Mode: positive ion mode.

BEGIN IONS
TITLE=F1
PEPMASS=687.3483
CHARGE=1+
217.0805 6 C7H10N6NaO+
249.1065 2
261.1067 2
263.1223 3
293.1327 100
294.1355 7
325.1588 14
355.1692 28
356.1726 2
END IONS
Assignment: Ion C24H48N12NaO10+, likely [2M+Na]+ of C12H24N6O5; structure open. This ion alone may not settle the call. Estimated probability 0.91. Retention time: 3.4 min.

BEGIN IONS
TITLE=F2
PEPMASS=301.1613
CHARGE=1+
163.0722 100 C6H7N6+
164.0766 3
165.0879 6 C6H9N6+
177.0879 10
195.0985 10 C7H11N6O+
207.0984 3
225.1089 13 C8H13N6O2+
239.1245 7 C9H15N6O2+
256.1325 2
259.0595 5
END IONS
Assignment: Ion C11H21N6O4+, likely [M+H]+ of C11H20N6O4; structure open. Estimated probability 0.94. Retention time: 3.3 min.
Possible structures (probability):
  COCNc1nc(N(CO)COC)nc(N(CO)COC)n1 as [M+H-H2O]+: 18%
  COCNc1nc(NC(C)=O)nc(N(COC)COC)n1 as [M+H]+: 7%
  COCN(CO)c1nc(NCO)nc(N(COC)COC)n1 as [M+H-H2O]+: 6%
  COCNc1nc(N(C)COC)nc(N(C=O)COC)n1 as [M+H]+: 4%
  something else: 65%

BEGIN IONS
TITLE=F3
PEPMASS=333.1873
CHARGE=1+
130.0649 3
163.0723 100 C6H7N6+
165.0879 5 C6H9N6+
177.0878 7 C7H9N6+
195.0986 14
207.0986 5
225.1090 54
239.1246 14 C9H15N6O2+
271.1508 3
301.1613 4
END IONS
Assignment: Ion C12H25N6O5+, likely [M+H]+ of C12H24N6O5; structure open. Estimated probability 0.98. Retention time: 3.3 min.
Possible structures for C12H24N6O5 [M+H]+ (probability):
  COCN(COC)c1nc(NCO)nc(N(COC)COC)n1: 47%
  COCNc1nc(N(CO)COC)nc(N(COC)COC)n1: 30%
  something else: 23%

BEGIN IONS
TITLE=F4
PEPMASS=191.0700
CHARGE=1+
69.0334 12 C4H5O+
87.0439 100 C4H7O2+
88.0471 2
105.0544 19
139.9819 3
163.0749 2
167.9766 6
174.0544 3
191.0697 61 C11H11O3+ precursor
END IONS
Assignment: Best ion formula, uncertain: C11H11O3+. Possibly formed in the source. Estimated probability 0.84. Retention time: 3.3 min.

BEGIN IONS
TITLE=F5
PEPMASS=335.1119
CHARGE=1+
121.0646 14 C8H9O+
181.0645 25 C13H9O+
209.0594 29 C14H9O2+
213.0907 16 C14H13O2+
226.0619 14 C14H10O3+•
241.0854 100 C15H13O3+
242.0891 12
273.1114 13 C16H17O4+
299.0908 74 C17H15O5+
317.1011 41 C17H17O6+
END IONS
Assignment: Composition C17H19O7+; not identified further. Estimated probability 0.98. Retention time: 3.2 min.

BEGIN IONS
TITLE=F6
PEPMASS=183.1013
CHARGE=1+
55.0544 8 C4H7+
83.0489 5 C5H7O+
93.0333 4 C6H5O+
111.0438 26 C6H7O2+
113.9634 7
119.0853 4 C9H11+
123.0438 9 C7H7O2+
139.0751 4 C8H11O2+
165.0907 23 C10H13O2+
183.1012 100 C10H15O3+ precursor
END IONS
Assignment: Ion C10H15O3+, likely [M+H]+ of C10H14O3; structure open. Estimated probability 0.95. Retention time: 3.3 min.

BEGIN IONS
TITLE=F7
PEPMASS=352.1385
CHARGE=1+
120.0806 19
181.0640 13 C13H9O+
209.0593 24 C14H9O2+
241.0854 100 C15H13O3+
242.0884 10
273.1116 24 C16H17O4+
299.0906 58 C17H15O5+
317.1013 95 C17H17O6+
318.1042 11
335.1117 18 C17H19O7+
END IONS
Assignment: Composition C17H22NO7+; not identified further. Estimated probability 0.97. Retention time: 3.3 min.

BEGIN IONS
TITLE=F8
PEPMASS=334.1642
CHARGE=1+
79.0541 9 C6H7+
83.0490 10 C5H7O+
95.0490 17 C6H7O+
105.0697 11 C8H9+
121.0646 100 C8H9O+
133.0645 11 C9H9O+
161.0594 12 C10H9O2+
163.0723 29
239.1246 9
334.1641 23 C18H24NO5+ precursor
END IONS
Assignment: Composition C18H24NO5+; not identified further. Estimated probability 1.00. Retention time: 3.3 min.

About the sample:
Species: Alternaria
Instrument: Q Exactive
Study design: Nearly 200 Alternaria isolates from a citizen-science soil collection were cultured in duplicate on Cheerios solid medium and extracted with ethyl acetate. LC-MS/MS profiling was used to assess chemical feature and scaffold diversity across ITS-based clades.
Sample: extract: ethyl acetate; time: 3 weeks; method: C18 reverse phase, positive ESI, Q Exactive; material: fungal culture extract
Dataset: Chemical and Genetic Fungal Diversity
Tags: LCMS, ALTERNARIA
